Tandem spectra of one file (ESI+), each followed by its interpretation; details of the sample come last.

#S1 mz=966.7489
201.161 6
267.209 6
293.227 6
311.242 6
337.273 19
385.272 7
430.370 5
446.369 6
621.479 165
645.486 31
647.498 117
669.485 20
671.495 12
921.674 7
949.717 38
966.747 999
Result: The ion is best explained as C63H100NO6+. Eluted at 585 s.

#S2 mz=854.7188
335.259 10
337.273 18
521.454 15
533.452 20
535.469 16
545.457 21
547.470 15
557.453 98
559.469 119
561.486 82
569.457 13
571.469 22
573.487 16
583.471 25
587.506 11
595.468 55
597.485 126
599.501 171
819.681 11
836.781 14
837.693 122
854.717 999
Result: triacylglycerol; TG 51:6; C54H92O6; [M+NH4]+. Eluted at 587 s.

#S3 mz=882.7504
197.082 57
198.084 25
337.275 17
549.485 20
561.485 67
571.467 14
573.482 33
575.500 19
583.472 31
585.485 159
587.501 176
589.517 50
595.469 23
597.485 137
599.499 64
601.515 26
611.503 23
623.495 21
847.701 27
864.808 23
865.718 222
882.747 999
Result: Precursor ion composition C56H100NO6+; no structure assigned. Eluted at 602 s.

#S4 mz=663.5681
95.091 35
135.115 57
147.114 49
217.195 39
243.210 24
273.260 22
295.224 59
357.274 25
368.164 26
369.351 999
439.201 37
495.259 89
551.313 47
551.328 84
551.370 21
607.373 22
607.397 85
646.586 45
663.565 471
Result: Likely formula C45H74O3 ([M+H]+, ion C45H75O3+). Likely class: Steroids and steroid derivatives. (p = 0.93). Eluted at 604 s.

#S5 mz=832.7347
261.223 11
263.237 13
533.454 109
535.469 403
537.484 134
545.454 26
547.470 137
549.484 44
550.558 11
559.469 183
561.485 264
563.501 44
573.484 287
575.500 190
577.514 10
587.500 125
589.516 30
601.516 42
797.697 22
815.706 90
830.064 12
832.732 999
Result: Level 4: C52H98NO6+. Eluted at 607 s.

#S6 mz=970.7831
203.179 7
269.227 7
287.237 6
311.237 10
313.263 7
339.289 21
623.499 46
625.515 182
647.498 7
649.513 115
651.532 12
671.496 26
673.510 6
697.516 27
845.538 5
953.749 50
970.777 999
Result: Level 4: C63H104NO6+. Eluted at 607 s.

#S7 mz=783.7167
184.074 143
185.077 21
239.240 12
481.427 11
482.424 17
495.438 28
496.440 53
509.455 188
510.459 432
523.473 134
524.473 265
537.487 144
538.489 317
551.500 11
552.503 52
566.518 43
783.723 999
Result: Level 4: C47H91NO6 | [M+NH4]+. Eluted at 611 s.

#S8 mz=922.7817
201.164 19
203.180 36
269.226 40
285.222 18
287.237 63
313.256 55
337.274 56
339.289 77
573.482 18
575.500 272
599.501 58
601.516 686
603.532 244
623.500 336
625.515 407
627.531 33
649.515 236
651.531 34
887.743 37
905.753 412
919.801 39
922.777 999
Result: Precursor ion composition C59H104NO6+; no structure assigned. Eluted at 615 s.

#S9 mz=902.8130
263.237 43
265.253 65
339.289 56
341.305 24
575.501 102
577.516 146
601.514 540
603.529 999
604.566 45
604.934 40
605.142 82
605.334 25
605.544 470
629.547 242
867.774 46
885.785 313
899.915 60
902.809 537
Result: Level 4: C57H108NO6+. Eluted at 640 s.

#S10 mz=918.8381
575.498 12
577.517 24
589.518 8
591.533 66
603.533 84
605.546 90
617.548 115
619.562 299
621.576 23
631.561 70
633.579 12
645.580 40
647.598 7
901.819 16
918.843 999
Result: Best ion formula, uncertain: C58H112NO6+. Eluted at 658 s.

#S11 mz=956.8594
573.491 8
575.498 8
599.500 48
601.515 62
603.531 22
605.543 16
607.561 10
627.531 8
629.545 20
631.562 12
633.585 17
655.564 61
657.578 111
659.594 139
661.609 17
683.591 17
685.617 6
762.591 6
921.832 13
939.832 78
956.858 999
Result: Ion formula C61H114NO6+; adduct and structure open. Likely class: Glycerolipids. (p = 1.00). Eluted at 659 s.

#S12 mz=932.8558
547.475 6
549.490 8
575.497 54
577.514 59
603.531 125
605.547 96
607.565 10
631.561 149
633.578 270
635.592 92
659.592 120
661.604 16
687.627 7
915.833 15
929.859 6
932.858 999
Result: Ion formula C59H114NO6+; adduct and structure open. Likely class: Glycerolipids. (p = 1.00). Eluted at 669 s.

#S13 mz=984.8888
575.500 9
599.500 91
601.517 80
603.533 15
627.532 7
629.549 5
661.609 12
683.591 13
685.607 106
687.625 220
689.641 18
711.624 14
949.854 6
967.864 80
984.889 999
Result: Ion formula C63H118NO6+; adduct and structure open. Likely class: Glycerolipids. (p = 1.00). Eluted at 672 s.

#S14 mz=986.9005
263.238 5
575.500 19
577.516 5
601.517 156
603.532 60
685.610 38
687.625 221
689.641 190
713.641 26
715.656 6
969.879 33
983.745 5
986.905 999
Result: Best ion formula, uncertain: C63H120NO6+. Eluted at 684 s.

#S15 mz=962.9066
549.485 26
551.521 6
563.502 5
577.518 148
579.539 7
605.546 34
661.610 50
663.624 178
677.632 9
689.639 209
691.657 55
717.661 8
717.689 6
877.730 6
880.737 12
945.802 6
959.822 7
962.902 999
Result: Formula only (level 4): ion C61H120NO6+; adduct uncertain. Eluted at 699 s.

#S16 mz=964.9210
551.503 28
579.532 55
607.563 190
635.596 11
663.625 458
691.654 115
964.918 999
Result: Precursor ion composition C61H122NO6+; no structure assigned. Eluted at 714 s.

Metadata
Organism or sample type: Homo sapiens
Material: fasted plasma
Clinical group: bipolar disorder (type I)
Method: positive mode QTOF
Dataset: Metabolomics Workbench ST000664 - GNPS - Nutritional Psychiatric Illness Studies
